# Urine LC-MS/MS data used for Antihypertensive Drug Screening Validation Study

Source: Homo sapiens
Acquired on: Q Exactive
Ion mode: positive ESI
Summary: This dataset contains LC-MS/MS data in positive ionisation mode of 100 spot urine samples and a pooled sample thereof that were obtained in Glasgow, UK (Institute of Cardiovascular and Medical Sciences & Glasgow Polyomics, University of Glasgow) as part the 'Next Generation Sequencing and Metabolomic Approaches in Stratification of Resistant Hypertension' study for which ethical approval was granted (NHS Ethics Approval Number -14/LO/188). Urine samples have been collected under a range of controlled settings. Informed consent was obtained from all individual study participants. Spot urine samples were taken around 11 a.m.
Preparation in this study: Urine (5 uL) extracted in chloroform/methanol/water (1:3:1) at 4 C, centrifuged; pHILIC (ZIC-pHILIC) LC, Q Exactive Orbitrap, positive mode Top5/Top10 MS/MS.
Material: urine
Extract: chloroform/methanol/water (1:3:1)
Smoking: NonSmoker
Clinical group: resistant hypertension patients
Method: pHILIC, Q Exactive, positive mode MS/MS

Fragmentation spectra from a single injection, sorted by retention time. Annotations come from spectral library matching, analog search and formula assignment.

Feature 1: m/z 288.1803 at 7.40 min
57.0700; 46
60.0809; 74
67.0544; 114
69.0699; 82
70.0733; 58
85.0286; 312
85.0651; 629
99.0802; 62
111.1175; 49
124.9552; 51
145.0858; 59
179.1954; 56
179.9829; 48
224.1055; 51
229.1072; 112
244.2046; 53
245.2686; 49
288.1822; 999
Lipid: CAR 7:1;O (C14H25NO5, [M+H]+).
Fragment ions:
- 288.1822: C14H26NO5+ precursor
- 229.1072: C11H17O5+ (C3H9N lost)
- 145.0858: C7H13O3+ (C7H13NO2 lost)
- 111.1175: C8H15+ (C6H11NO5 lost)
- 99.0802: C6H11O+ (C8H15NO4 lost)
- 85.0651: C5H9O+
- 85.0286: C4H5O2+
- 69.0699: C5H9+
- 67.0544: C5H7+
- 60.0809: C3H10N+
- 57.0700: C4H9+

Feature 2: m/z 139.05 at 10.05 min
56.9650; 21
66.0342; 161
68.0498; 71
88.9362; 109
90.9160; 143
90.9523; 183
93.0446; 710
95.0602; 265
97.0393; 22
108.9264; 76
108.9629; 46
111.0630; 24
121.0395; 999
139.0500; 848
Urocanic acid, C6H6N2O2, [M+H]+, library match (level 2). SMILES O=C(O)C=Cc1cnc[nH]1. Compound class: Azoles.
Fragment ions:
- 139.0500: C6H7N2O2+ precursor
- 121.0395: C6H5N2O+ (H2O lost)
- 97.0393: C4H5N2O+ (C2H2O lost)
- 95.0602: C5H7N2+ (CO2 lost)
- 93.0446: C5H5N2+ (CH2O2 lost)
- 68.0498: C4H6N+ (C2HNO2 lost)
- 66.0342: C4H4N+ (C2H3NO2 lost)

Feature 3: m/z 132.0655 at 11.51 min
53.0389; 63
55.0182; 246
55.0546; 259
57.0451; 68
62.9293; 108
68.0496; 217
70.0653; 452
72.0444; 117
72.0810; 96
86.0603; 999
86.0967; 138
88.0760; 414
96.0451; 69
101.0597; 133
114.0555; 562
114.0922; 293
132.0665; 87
[M+H]+ of C5H9NO3. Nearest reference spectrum 5-aminolevulinic acid, NCC(=O)CCC(=O)O; the fit is partial, so an isomer is as likely.
Fragment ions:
- 132.0665: C5H10NO3+ precursor
- 114.0555: C5H8NO2+ (H2O lost)
- 96.0451: C5H6NO+ (2 H2O lost)
- 86.0603: C4H8NO+ (CH2O2 lost)
- 72.0444: C3H6NO+ (C2H4O2 lost)
- 68.0496: C4H6N+ (CH2O2 + H2O lost)
- 55.0182: C3H3O+ (C2H7NO2 lost)
- 53.0389: C4H5+ (CH5NO3 lost)

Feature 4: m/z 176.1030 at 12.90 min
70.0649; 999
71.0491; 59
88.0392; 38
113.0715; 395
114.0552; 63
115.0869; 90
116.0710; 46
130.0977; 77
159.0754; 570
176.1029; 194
Putatively Citrulline (C6H13N3O3, [M+H]+): NC(=O)NCCCC(N)C(=O)O.
Fragment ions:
- 176.1029: C6H14N3O3+ precursor
- 116.0710: C5H10NO2+ from *CCCC(N)C(=O)O
- 115.0869: C5H11N2O+ (CH3NO2 lost)
- 114.0552: C5H8NO2+ (CH6N2O lost)
- 113.0715: C5H9N2O+ (CH5NO2 lost)
- 70.0649: C4H8N+ (C2H6N2O3 lost)

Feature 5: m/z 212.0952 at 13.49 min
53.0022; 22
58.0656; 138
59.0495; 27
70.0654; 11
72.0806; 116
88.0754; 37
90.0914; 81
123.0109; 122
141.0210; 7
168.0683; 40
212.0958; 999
Unknown.

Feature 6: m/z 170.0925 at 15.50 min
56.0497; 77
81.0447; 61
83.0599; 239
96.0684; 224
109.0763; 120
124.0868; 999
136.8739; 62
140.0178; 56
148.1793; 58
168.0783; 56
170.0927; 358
Neutral formula C7H11N3O2 ([M+H]+); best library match alpha-Methylhistidine, SMILES O=C(O)C(C)(N)Cc1c[nH]cn1. The spectrum does not separate it from 3-methylhistidine (Cn1cncc1CC(N)C(=O)O). Belongs to Organic acids and derivatives > Carboxylic acids and derivatives.
Fragment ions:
- 170.0927: C7H12N3O2+ precursor
- 124.0868: C6H10N3+ (CH2O2 lost)
- 109.0763: C6H9N2+ (CH3NO2 lost)
- 83.0599: C4H7N2+ (C3H5NO2 lost)
- 81.0447: C4H5N2+ (C3H7NO2 lost)
- 56.0497: C3H6N+ (C4H6N2O2 lost)
